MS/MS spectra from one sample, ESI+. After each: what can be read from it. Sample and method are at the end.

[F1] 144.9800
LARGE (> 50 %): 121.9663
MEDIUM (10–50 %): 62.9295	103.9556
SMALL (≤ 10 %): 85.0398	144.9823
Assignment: Unknown. Retention 18.2 min.

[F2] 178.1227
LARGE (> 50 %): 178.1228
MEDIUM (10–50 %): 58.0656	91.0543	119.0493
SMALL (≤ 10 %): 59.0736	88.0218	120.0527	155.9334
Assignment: Ion formula C11H16NO+; adduct and structure open. Class: Benzene and substituted derivatives. Retention 18.3 min.
Peak assignments: 58.0656: C3H8N+ | 91.0543: C7H7+ loss of C4H9NO | 119.0493: C8H7O+ loss of C3H9N | 178.1228: C11H16NO+ precursor
Ranked candidates for C11H16NO [M]+: (3-formylphenyl)methyl-trimethylazanium, C[N+](C)(C)Cc1cccc(C=O)c1: 0.34 | (2-formylphenyl)methyl-trimethylazanium, C[N+](C)(C)Cc1ccccc1C=O: 0.27 | trimethyl(phenacyl)azanium, C[N+](C)(C)CC(=O)c1ccccc1: 0.16 | (4-formylphenyl)methyl-trimethylazanium, C[N+](C)(C)Cc1ccc(C=O)cc1: 0.04 | not listed: 0.19

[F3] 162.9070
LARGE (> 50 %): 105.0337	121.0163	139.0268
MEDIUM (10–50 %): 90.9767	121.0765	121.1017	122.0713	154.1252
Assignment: Unknown. Retention 18.4 min.

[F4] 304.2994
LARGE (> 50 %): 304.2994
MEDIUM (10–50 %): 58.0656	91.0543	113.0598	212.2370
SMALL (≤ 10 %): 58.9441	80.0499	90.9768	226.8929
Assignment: Benzododecinium, CCCCCCCCCCCC[N+](C)(C)Cc1ccccc1 or a close isomer (C21H38N, [M]+). Class: Benzene and substituted derivatives. Retention 18.4 min.
Peak assignments: 58.0656: C3H8N+ | 80.0499: C5H6N+ | 91.0543: C7H7+ | 212.2370: C14H30N+ loss of C7H8 | 304.2994: C21H38N+ precursor
Ranked candidates for C21H38N [M]+: Benzododecinium, CCCCCCCCCCCC[N+](C)(C)Cc1ccccc1: 0.99 | not listed: 0.01

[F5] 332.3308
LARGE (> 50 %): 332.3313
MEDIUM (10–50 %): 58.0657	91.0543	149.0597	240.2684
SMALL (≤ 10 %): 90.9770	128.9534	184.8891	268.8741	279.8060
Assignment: Benzyl-dimethyl-tetradecylammonium, CCCCCCCCCCCCCC[N+](C)(C)Cc1ccccc1 or a close isomer (C23H42N, [M]+). Class: Benzene and substituted derivatives. Retention 18.4 min.
Peak assignments: 58.0657: C3H8N+ | 91.0543: C7H7+ | 240.2684: C16H34N+ loss of C7H8 | 332.3313: C23H42N+ precursor
Ranked candidates for C23H42N [M]+: Benzyl-dimethyl-tetradecylammonium, CCCCCCCCCCCCCC[N+](C)(C)Cc1ccccc1: 0.97 | not listed: 0.03

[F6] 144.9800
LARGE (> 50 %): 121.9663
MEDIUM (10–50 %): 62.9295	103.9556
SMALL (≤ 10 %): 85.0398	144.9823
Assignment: Not annotated. Retention 18.4 min.

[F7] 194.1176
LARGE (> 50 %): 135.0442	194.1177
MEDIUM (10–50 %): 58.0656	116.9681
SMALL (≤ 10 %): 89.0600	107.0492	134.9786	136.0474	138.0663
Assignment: Ion formula C11H16NO2+; adduct and structure open. Retention 18.5 min.
Peak assignments: 58.0656: C3H8N+ | 135.0442: C8H7O2+ loss of C3H9N | 194.1177: C11H16NO2+ precursor
Ranked candidates: (3-carboxyphenyl)methyl-trimethylazanium, C[N+](C)(C)Cc1cccc(C(=O)O)c1 as [M]+: 0.18 | (4-carboxyphenyl)methyl-trimethylazanium, C[N+](C)(C)Cc1ccc(C(=O)O)cc1 as [M]+: 0.18 | 1,3-Benzodioxolylbutanamine, CCC(N)Cc1ccc2c(c1)OCO2 as [M+H]+: 0.05 | not listed: 0.59

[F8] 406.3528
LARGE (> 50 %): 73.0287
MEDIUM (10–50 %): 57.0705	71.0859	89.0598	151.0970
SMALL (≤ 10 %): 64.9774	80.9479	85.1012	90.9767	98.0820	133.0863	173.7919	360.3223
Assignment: C22H48NO5+; most likely C22H44O5 as [M+NH4]+. No structure assigned. Retention 18.5 min.
Peak assignments: 57.0705: C4H9+ | 71.0859: C5H11+ | 73.0287: C3H5O2+ | 85.1012: C6H13+ | 151.0970: C6H15O4+
Ranked candidates for C22H44O5 [M+NH4]+: CCCCCCCCCCCCCCCOCCOCCOCCOC=O (in silico): 0.16 | not listed: 0.84

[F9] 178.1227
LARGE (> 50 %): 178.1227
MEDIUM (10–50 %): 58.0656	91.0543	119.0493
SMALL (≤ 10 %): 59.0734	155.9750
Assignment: Ion formula C11H16NO+; adduct and structure open. Class: Benzene and substituted derivatives. Retention 18.5 min.
Peak assignments: 58.0656: C3H8N+ | 91.0543: C7H7+ loss of C4H9NO | 119.0493: C8H7O+ loss of C3H9N | 178.1227: C11H16NO+ precursor
Ranked candidates for C11H16NO [M]+: (3-formylphenyl)methyl-trimethylazanium, C[N+](C)(C)Cc1cccc(C=O)c1: 0.34 | (2-formylphenyl)methyl-trimethylazanium, C[N+](C)(C)Cc1ccccc1C=O: 0.27 | trimethyl(phenacyl)azanium, C[N+](C)(C)CC(=O)c1ccccc1: 0.16 | (4-formylphenyl)methyl-trimethylazanium, C[N+](C)(C)Cc1ccc(C=O)cc1: 0.04 | not listed: 0.19

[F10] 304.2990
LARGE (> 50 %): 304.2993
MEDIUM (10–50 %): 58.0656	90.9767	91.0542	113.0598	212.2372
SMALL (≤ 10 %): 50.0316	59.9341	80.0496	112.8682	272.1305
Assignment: Benzododecinium, CCCCCCCCCCCC[N+](C)(C)Cc1ccccc1 or a close isomer (C21H38N, [M]+). Class: Benzene and substituted derivatives. Retention 18.6 min.
Peak assignments: 58.0656: C3H8N+ | 80.0496: C5H6N+ | 91.0542: C7H7+ | 212.2372: C14H30N+ loss of C7H8 | 304.2993: C21H38N+ precursor
Ranked candidates for C21H38N [M]+: Benzododecinium, CCCCCCCCCCCC[N+](C)(C)Cc1ccccc1: 0.99 | not listed: 0.01

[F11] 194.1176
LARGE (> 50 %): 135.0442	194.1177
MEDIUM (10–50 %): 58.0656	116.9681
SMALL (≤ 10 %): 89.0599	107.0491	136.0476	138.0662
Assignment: Ion formula C11H16NO2+; adduct and structure open. Retention 18.6 min.
Peak assignments: 58.0656: C3H8N+ | 107.0491: C7H7O+ loss of C4H9NO | 135.0442: C8H7O2+ loss of C3H9N | 194.1177: C11H16NO2+ precursor
Ranked candidates: (3-carboxyphenyl)methyl-trimethylazanium, C[N+](C)(C)Cc1cccc(C(=O)O)c1 as [M]+: 0.18 | (4-carboxyphenyl)methyl-trimethylazanium, C[N+](C)(C)Cc1ccc(C(=O)O)cc1 as [M]+: 0.18 | 1,3-Benzodioxolylbutanamine, CCC(N)Cc1ccc2c(c1)OCO2 as [M+H]+: 0.05 | not listed: 0.59

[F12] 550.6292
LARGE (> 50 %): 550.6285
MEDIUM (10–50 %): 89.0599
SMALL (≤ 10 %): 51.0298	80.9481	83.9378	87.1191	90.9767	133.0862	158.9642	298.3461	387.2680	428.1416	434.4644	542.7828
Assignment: Not annotated. Retention 18.6 min.

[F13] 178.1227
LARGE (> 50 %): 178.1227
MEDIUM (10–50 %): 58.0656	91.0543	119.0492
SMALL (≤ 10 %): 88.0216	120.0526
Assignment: Ion formula C11H16NO+; adduct and structure open. Class: Benzene and substituted derivatives. Retention 18.6 min.
Peak assignments: 58.0656: C3H8N+ | 91.0543: C7H7+ loss of C4H9NO | 119.0492: C8H7O+ loss of C3H9N | 178.1227: C11H16NO+ precursor
Ranked candidates for C11H16NO [M]+: (3-formylphenyl)methyl-trimethylazanium, C[N+](C)(C)Cc1cccc(C=O)c1: 0.34 | (2-formylphenyl)methyl-trimethylazanium, C[N+](C)(C)Cc1ccccc1C=O: 0.27 | trimethyl(phenacyl)azanium, C[N+](C)(C)CC(=O)c1ccccc1: 0.16 | (4-formylphenyl)methyl-trimethylazanium, C[N+](C)(C)Cc1ccc(C=O)cc1: 0.04 | not listed: 0.19

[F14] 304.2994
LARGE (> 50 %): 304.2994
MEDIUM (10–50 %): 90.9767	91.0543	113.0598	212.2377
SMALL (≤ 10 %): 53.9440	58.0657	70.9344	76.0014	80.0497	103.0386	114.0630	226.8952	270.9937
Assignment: Benzododecinium, CCCCCCCCCCCC[N+](C)(C)Cc1ccccc1 or a close isomer (C21H38N, [M]+). Class: Benzene and substituted derivatives. Retention 18.7 min.
Peak assignments: 58.0657: C3H8N+ | 80.0497: C5H6N+ | 91.0543: C7H7+ | 212.2377: C14H30N+ loss of C7H8 | 304.2994: C21H38N+ precursor
Ranked candidates for C21H38N [M]+: Benzododecinium, CCCCCCCCCCCC[N+](C)(C)Cc1ccccc1: 0.98 | not listed: 0.02

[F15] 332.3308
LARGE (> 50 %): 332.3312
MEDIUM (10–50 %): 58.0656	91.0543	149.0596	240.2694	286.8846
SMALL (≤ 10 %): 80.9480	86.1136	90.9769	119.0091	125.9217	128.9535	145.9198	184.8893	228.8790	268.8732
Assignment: Benzyl-dimethyl-tetradecylammonium, CCCCCCCCCCCCCC[N+](C)(C)Cc1ccccc1 or a close isomer (C23H42N, [M]+). Class: Benzene and substituted derivatives. Retention 18.8 min.
Peak assignments: 58.0656: C3H8N+ | 91.0543: C7H7+ | 240.2694: C16H34N+ loss of C7H8 | 332.3312: C23H42N+ precursor
Ranked candidates for C23H42N [M]+: Benzyl-dimethyl-tetradecylammonium, CCCCCCCCCCCCCC[N+](C)(C)Cc1ccccc1: 0.93 | not listed: 0.07

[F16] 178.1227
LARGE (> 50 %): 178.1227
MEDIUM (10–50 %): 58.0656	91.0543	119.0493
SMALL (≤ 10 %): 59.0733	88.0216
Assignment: Ion formula C11H16NO+; adduct and structure open. Class: Benzene and substituted derivatives. Retention 18.8 min.
Peak assignments: 58.0656: C3H8N+ | 91.0543: C7H7+ loss of C4H9NO | 119.0493: C8H7O+ loss of C3H9N | 178.1227: C11H16NO+ precursor
Ranked candidates for C11H16NO [M]+: (3-formylphenyl)methyl-trimethylazanium, C[N+](C)(C)Cc1cccc(C=O)c1: 0.34 | (2-formylphenyl)methyl-trimethylazanium, C[N+](C)(C)Cc1ccccc1C=O: 0.27 | trimethyl(phenacyl)azanium, C[N+](C)(C)CC(=O)c1ccccc1: 0.16 | (4-formylphenyl)methyl-trimethylazanium, C[N+](C)(C)Cc1ccc(C=O)cc1: 0.04 | not listed: 0.19

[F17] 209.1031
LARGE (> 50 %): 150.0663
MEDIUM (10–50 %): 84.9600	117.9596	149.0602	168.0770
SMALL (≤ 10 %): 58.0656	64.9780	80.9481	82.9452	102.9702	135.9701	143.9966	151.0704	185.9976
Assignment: Not annotated. Retention 18.9 min.

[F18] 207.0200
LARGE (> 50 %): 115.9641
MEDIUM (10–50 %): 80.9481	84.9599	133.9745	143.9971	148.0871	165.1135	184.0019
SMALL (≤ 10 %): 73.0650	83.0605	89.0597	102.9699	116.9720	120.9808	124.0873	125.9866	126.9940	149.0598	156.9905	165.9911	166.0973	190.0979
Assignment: Not annotated. Retention 18.9 min.

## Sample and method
MS platform: Q-Exactive plus
Study design: Standard mixtures (NIH and NIST sets) were measured at several concentrations with different Q-Exactive LC-MS settings to develop the MassFuser tool. Blanks and a QC mix are included.
This injection: run type: blank
Data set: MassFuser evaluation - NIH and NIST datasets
